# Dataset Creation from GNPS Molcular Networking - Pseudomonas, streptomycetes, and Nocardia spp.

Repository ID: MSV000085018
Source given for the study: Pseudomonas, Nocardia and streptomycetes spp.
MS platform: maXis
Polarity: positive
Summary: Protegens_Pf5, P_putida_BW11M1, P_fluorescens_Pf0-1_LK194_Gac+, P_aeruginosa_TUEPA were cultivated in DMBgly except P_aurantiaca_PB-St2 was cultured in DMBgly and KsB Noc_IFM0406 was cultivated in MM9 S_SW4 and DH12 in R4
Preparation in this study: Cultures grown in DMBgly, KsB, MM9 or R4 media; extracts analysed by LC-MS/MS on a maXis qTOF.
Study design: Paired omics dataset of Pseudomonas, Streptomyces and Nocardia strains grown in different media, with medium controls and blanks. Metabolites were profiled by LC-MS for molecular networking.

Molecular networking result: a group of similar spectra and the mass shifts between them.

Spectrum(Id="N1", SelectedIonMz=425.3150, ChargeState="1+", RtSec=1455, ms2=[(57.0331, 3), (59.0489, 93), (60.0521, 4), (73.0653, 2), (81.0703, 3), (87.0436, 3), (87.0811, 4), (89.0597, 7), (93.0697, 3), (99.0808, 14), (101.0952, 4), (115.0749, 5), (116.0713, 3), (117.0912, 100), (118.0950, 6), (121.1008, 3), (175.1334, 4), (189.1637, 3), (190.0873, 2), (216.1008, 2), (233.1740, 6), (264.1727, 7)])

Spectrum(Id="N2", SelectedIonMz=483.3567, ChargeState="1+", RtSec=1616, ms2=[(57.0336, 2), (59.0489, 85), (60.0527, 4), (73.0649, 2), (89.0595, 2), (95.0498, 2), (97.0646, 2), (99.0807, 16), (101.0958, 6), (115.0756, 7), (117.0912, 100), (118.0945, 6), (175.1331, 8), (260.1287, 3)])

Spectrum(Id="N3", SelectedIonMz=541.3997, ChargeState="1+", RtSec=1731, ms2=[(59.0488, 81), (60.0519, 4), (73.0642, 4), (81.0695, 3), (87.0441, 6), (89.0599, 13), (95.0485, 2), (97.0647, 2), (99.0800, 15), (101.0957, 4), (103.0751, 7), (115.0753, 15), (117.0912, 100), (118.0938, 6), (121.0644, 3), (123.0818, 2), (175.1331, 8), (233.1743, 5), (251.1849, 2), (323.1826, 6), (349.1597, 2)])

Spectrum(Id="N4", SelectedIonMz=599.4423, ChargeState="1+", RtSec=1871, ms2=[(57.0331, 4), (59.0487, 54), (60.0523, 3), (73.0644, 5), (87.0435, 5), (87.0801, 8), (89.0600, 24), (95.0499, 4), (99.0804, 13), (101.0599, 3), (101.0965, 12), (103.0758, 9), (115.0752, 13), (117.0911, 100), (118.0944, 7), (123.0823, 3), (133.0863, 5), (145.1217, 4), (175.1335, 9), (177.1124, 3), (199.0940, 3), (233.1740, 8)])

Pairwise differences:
N1 to N2: +58.0417, +C3H6O
N1 to N3: +116.0846, +C6H12O2
N1 to N4: +174.1273, +C9H18O3

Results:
N1: Formula C21H44O8, ion [M+H]+. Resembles PPG (7) (CC(O)COC(C)COC(C)COC(C)COC(C)COC(C)COC(C)CO) but not peak for peak; possibly an isomer. (Organic oxygen compounds / Organooxygen compounds)
N2: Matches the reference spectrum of PPG (8). Formula C24H50O9, ion [M+H]+, structure CC(O)COC(C)COC(C)COC(C)COC(C)COC(C)COC(C)COC(C)CO. Compound class: Organic oxygen compounds > Organooxygen compounds.
N3: Peaks explained: 233.1743 C12H25O4+, 175.1331 C9H19O3+, 117.0912 C6H13O2+, 115.0753 C6H11O2+, 99.0800 C6H11O+, 59.0488 C3H7O+. Tentative: PPG (9) (C27H56O10, [M+H]+), CC(O)COC(C)COC(C)COC(C)COC(C)COC(C)COC(C)COC(C)COC(C)CO, or a close isomer. Class: Organic oxygen compounds / Organooxygen compounds.
N4: Tentative: PPG (10) (C30H62O11, [M+H]+), CC(O)COC(C)COC(C)COC(C)COC(C)COC(C)COC(C)COC(C)COC(C)COC(C)CO, or a close isomer. Class: Organooxygen compounds.
